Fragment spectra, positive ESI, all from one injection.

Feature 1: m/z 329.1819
s [> 30 %]: 127.0857 [C6H11N2O+],155.0813 [C7H11N2O2+]
m [5–30 %]: 84.0801 [C5H10N+],86.0951,110.0716 [C5H8N3+],120.0814 [C8H10N+],128.0905,129.1010,169.1328 [C9H17N2O+],310.1281
Identity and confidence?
Ion C14H25N4O5+, likely [M+H]+ of C14H24N4O5; structure open. Retention time: 61 s.
Ranked candidates for C14H24N4O5 [M+H]+: CC(C)C(NC(=O)C1CCCN1C(=O)CN)C(=O)NCC(=O)O (in silico) (13%) | none of these (87%)

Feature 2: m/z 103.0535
s [> 30 %]: 77.0378 [C6H5+ (loss of C2H2)],103.0531 [C8H7+ (precursor)]
m [5–30 %]: 78.0417,95.0479
Best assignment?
Ion formula C8H7+; adduct and structure open. Retention time: 64 s.

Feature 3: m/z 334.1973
s [> 30 %]: 86.0959 [C5H12N+],187.1438 [C9H19N2O2+]
m [5–30 %]: 84.0803 [C5H10N+],101.0717 [C4H9N2O+],102.0539,120.0668,120.0796,129.1022 [C6H13N2O+],142.1209,157.1337 [C8H17N2O+]
Identity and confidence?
Ion C14H28N3O6+, likely [M+H]+ of C14H27N3O6; structure open. Retention time: 71 s.
Ranked candidates for C14H27N3O6 [M+H]+: Leu-Thr-Thr, CC(C)CC(N)C(=O)NC(C(=O)NC(C(=O)O)C(C)O)C(C)O (15%) | Ile-Thr-Thr, CCC(C)C(N)C(=O)NC(C(=O)NC(C(=O)O)C(C)O)C(C)O (9%) | none of these (76%)

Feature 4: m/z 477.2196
s [> 30 %]: 203.1021 [C8H15N2O4+],229.1178 [C10H17N2O4+],231.0977 [C9H15N2O5+]
m [5–30 %]: 102.0542 [C4H8NO2+],118.0850,140.0701 [C7H10NO2+],183.1123 [C9H15N2O2+],184.1133,204.1030,213.0865 [C9H13N2O4+]
Identity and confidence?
Ion C19H33N4O10+, likely [M+H]+ of C19H32N4O10; structure open. Class: Polypeptides. Retention time: 86 s.
Ranked candidates for C19H32N4O10 [M+H]+: CC(C)C(NC(=O)C(CCC(=O)O)NC(=O)C(CCC(=O)O)NC(=O)C(N)C(C)O)C(=O)O (in silico) (14%) | none of these (86%)

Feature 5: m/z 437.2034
s [> 30 %]: 136.0754 [C8H10NO+],203.1032 [C8H15N2O4+]
m [5–30 %]: 86.0988,204.1044,207.1135 [C11H15N2O2+],229.1316,280.1186 [C14H18NO5+]
w [≤ 5 %]: 84.0428,137.0774,293.1230 [C13H17N4O4+]
What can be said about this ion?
Ion C20H29N4O7+, likely [M+H]+ of C20H28N4O7; structure open. Class: Polypeptides. Retention time: 88 s.

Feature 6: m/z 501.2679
s [> 30 %]: 86.0949,157.1325,203.1021 [C8H15N2O4+],241.0808 [C10H13N2O5+],283.0907 [C10H13N5O5+•]
m [5–30 %]: 158.1373,185.1273,204.1043,212.0990,317.1465 [C12H21N4O6+]
What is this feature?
Ion C21H37N6O8+, likely [M+H]+ of C21H36N6O8; structure open. Class: Polypeptides. Retention time: 89 s.
Ranked candidates for C21H36N6O8 [M+H]+: CC(C)CC(NC(=O)C(C)N)C(=O)NC(CC(N)=O)C(=O)N1CCCC1C(=O)NC(CO)C(=O)O (in silico) (7%) | CCC(C)C(NC(=O)C(C)N)C(=O)NC(CC(N)=O)C(=O)N1CCCC1C(=O)NC(CO)C(=O)O (in silico) (4%) | none of these (89%)

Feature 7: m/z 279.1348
s [> 30 %]: 112.0211,116.0704 [C5H10NO2+],119.0476,136.0751 [C8H10NO+]
m [5–30 %]: 84.0797,91.0541 [C7H7+],100.0209,114.0558 [C5H8NO2+],129.1001,137.0776
Which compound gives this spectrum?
tyrosyl-proline, NC(Cc1ccc(O)cc1)C(=O)N1CCCC1C(=O)O or a close isomer (C14H18N2O4, [M+H]+). Class: Carboxylic acids and derivatives. Retention time: 92 s.
Ranked candidates for C14H18N2O4 [M+H]+: tyrosyl-proline, NC(Cc1ccc(O)cc1)C(=O)N1CCCC1C(=O)O (91%) | none of these (9%)

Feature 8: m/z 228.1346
s [> 30 %]: 86.0955 [C5H12N+]
m [5–30 %]: 85.0393 [C3H5N2O+],96.0790,113.1065 [C6H13N2+],141.1019 [C7H13N2O+ (loss of C3H5NO2)],169.0975 [C8H13N2O2+ (loss of C2H5NO)]
Best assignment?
Ion formula C10H18N3O3+; adduct and structure open. Class: Carboxylic acids and derivatives. Retention time: 94 s.
Ranked candidates for C10H17N3O3 [M+H]+: CC(C)CC1NC(=O)C(CC(N)=O)NC1=O (7%) | Cordycedipeptide A, CCC(C)C1NC(=O)C(CC(N)=O)NC1=O (6%) | none of these (87%)

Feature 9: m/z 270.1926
s [> 30 %]: 183.1501 [C10H19N2O+ (loss of C2H5N3O)],211.1441 [C11H19N2O2+ (loss of CH5N3)]
m [5–30 %]: 84.0807 [C5H10N+],86.0965 [C5H12N+],98.0599 [C5H8NO+],110.0696,136.0751 [C8H10NO+],166.1210 [C8H14N4+•],212.1454,270.1925 [C12H24N5O2+ (precursor)]
Best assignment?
Ion C12H24N5O2+, likely [M+H]+ of C12H23N5O2; structure open. Class: Carboxylic acids and derivatives. Retention time: 98 s.
Ranked candidates for C12H23N5O2 [M+H]+: cyclo(L-Leu-Arg), CC(C)CC1NC(=O)C(CCCNC(=N)N)NC1=O (49%) | CCC(C)C1NC(=O)C(CCCNC(=N)N)NC1=O (in silico) (8%) | none of these (43%)

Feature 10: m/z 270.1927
s [> 30 %]: 183.1491 [C10H19N2O+ (loss of C2H5N3O)],211.1437 [C11H19N2O2+ (loss of CH5N3)]
m [5–30 %]: 86.0945,98.0592 [C5H8NO+],138.1267 [C9H16N+],141.1013 [C7H13N2O+],166.1226 [C10H16NO+],184.1523,212.1468,270.1929 [C12H24N5O2+ (precursor)]
What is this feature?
Ion C12H24N5O2+, likely [M+H]+ of C12H23N5O2; structure open. Class: Carboxylic acids and derivatives. Retention time: 101 s.
Ranked candidates for C12H23N5O2 [M+H]+: cyclo(L-Leu-Arg), CC(C)CC1NC(=O)C(CCCNC(=N)N)NC1=O (44%) | CCC(C)C1NC(=O)C(CCCNC(=N)N)NC1=O (in silico) (7%) | none of these (49%)

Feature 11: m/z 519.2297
s [> 30 %]: 215.1402 [C10H19N2O3+],225.1232 [C11H17N2O3+],241.0835 [C13H11N3O2+•],259.0923 [C10H15N2O6+]
m [5–30 %]: 84.0433,102.0552 [C4H8NO2+],130.0484,197.1308,243.1343 [C11H19N2O4+],263.1715 [C10H23N4O4+]
Annotation?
Ion C21H35N4O11+, likely [M+H]+ of C21H34N4O11; structure open. Class: Polypeptides. Retention time: 101 s.
Ranked candidates for C21H34N4O11 [M+H]+: CC(C)CC(NC(=O)C(N)CCC(=O)O)C(=O)NC(CCC(=O)O)C(=O)NC(CCC(=O)O)C(=O)O (in silico) (9%) | CCC(C)C(NC(=O)C(N)CCC(=O)O)C(=O)NC(CCC(=O)O)C(=O)NC(CCC(=O)O)C(=O)O (in silico) (4%) | none of these (87%)

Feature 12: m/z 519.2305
s [> 30 %]: 86.0958 [C5H12N+],102.0543 [C4H8NO2+],197.1280 [C10H17N2O2+],215.1384 [C10H19N2O3+],241.0815 [C10H13N2O5+],259.0934 [C10H15N2O6+]
m [5–30 %]: 84.0436 [C4H6NO+],130.0488,148.0603 [C5H10NO4+],243.1351 [C11H19N2O4+]
Identity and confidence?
Ion C21H35N4O11+, likely [M+H]+ of C21H34N4O11; structure open. Class: Polypeptides. Retention time: 106 s.
Ranked candidates for C21H34N4O11 [M+H]+: CC(C)CC(NC(=O)C(N)CCC(=O)O)C(=O)NC(CCC(=O)O)C(=O)NC(CCC(=O)O)C(=O)O (in silico) (15%) | none of these (85%)

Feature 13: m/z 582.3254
s [> 30 %]: 129.1020 [C6H13N2O+],215.1385 [C10H19N2O3+],582.3242 [C26H44N7O8+ (precursor)]
m [5–30 %]: 84.0803 [C5H10N+],130.1041,216.1418,240.1351 [C11H18N3O3+],343.2359,351.1602 [C11H23N6O7+],465.2451 [C21H33N6O6+]
What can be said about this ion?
Ion C26H44N7O8+, likely [M+H]+ of C26H43N7O8; structure open. Class: Polypeptides. Retention time: 110 s.

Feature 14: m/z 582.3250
s [> 30 %]: 84.0804 [C5H10N+],129.1019 [C6H13N2O+],215.1397 [C10H19N2O3+],582.3222 [C26H44N7O8+ (precursor)]
m [5–30 %]: 84.0433,130.1050,240.0979,240.1337 [C11H18N3O3+],343.2274,368.1936 [C16H26N5O5+]
Annotation?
Ion C26H44N7O8+, likely [M+H]+ of C26H43N7O8; structure open. Class: Polypeptides. Retention time: 111 s.

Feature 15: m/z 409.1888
s [> 30 %]: 146.0599 [C9H8NO+],188.0699 [C11H10NO2+]
m [5–30 %]: 118.0627,144.0809 [C10H10N+],147.0651,189.0747,205.0961 [C11H13N2O2+]
w [≤ 5 %]: 136.0737
Which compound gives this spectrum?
Ion formula C22H25N4O4+; adduct and structure open. Class: Indoles and derivatives. Retention time: 118 s.
Ranked candidates for C11H12N2O2 [2M+H]+: Tryptophan, NC(Cc1c[nH]c2ccccc12)C(=O)O (30%) | none of these (70%)

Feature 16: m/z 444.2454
s [> 30 %]: 86.0956 [C5H12N+],147.0753,173.1269,230.1125 [C9H16N3O4+],244.1292 [C10H18N3O4+]
m [5–30 %]: 130.0479,133.0603 [C4H9N2O3+],213.0890 [C12H11N3O+•],227.1045 [C13H13N3O+•],245.1331
Best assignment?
Ion C19H34N5O7+, likely [M+H]+ of C19H33N5O7; structure open. Retention time: 129 s.

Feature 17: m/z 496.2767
s [> 30 %]: 183.1488 [C10H19N2O+],266.1138 [C12H16N3O4+],351.2034 [C17H27N4O4+]
m [5–30 %]: 86.0958 [C5H12N+],155.0803 [C5H9N5O+•],169.1324,183.0768 [C8H11N2O3+],215.1389 [C10H19N2O3+],267.1181,352.2102
Best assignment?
Ion C23H38N5O7+, likely [M+H]+ of C23H37N5O7; structure open. Class: Polypeptides. Retention time: 162 s.
Ranked candidates for C23H37N5O7 [M+H]+: CCC(C)C(NC(=O)C1CCCN1C(=O)CNC(=O)C1CCC(=O)N1)C(=O)NC(C(=O)O)C(C)C (in silico) (15%) | CC(C)CC(NC(=O)C1CCCN1C(=O)CNC(=O)C1CCC(=O)N1)C(=O)NC(C(=O)O)C(C)C (in silico) (4%) | none of these (81%)

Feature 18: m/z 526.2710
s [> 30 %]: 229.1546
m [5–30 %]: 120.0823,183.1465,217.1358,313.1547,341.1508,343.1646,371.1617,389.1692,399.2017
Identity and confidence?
Not annotated. Retention time: 178 s.

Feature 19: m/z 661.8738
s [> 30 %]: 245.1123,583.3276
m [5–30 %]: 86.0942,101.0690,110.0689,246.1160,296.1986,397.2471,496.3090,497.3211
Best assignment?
Unassigned. Retention time: 192 s.

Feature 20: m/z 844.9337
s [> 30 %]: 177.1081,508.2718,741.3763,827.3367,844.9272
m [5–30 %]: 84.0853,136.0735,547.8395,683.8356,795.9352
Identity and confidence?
No confident match or formula. Retention time: 201 s.

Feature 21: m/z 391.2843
s [> 30 %]: 145.1006 [C11H13+],199.1484 [C15H19+],309.2578 [C23H33+ (loss of CH6O4)],355.2643 [C24H35O2+ (loss of 2 H2O)]
m [5–30 %]: 149.1315 [C11H17+],161.1326 [C12H17+],201.1644 [C15H21+],227.1799 [C17H23+],310.2623,337.2509 [C24H33O+ (loss of 3 H2O)]
What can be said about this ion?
Level 2: 12-Ketolithocholic acid | C24H38O4 | [M+H]+ | CC(CCC(=O)O)C1CCC2C3CCC4CC(O)CCC4(C)C3CC(=O)C12C. Class: Steroids and steroid derivatives. Retention time: 327 s.

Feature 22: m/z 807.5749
s [> 30 %]: 415.2814 [C24H40NaO4+]
m [5–30 %]: 357.2785 [C24H37O2+],416.2849,433.2924
w [≤ 5 %]: 417.2885
What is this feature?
Ion formula C48H80NaO8+; adduct and structure open. Class: Steroids and steroid derivatives. Retention time: 352 s.

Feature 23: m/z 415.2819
s [> 30 %]: 415.2826 [C24H40NaO4+ (precursor)]
m [5–30 %]: 95.0845,121.1010 [C9H13+],135.1166 [C10H15+],147.1157,215.1782,221.1544 [C14H21O2+],357.2788 [C24H37O2+ (loss of H3NaO2)],358.2826,413.2357
What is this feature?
Ion formula C24H40NaO4+; adduct and structure open. Class: Steroids and steroid derivatives. Retention time: 354 s.

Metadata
Species: Peptostreptococcus anaerobius
MS platform: maXis
Study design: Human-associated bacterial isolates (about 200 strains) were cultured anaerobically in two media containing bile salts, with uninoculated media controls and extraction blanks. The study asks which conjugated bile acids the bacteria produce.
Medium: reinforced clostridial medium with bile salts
Material: bacterial culture
Time: 72 h anaerobic incubation
Strain: Peptostreptococcus sp. CC14N
Extract: methanol
Method: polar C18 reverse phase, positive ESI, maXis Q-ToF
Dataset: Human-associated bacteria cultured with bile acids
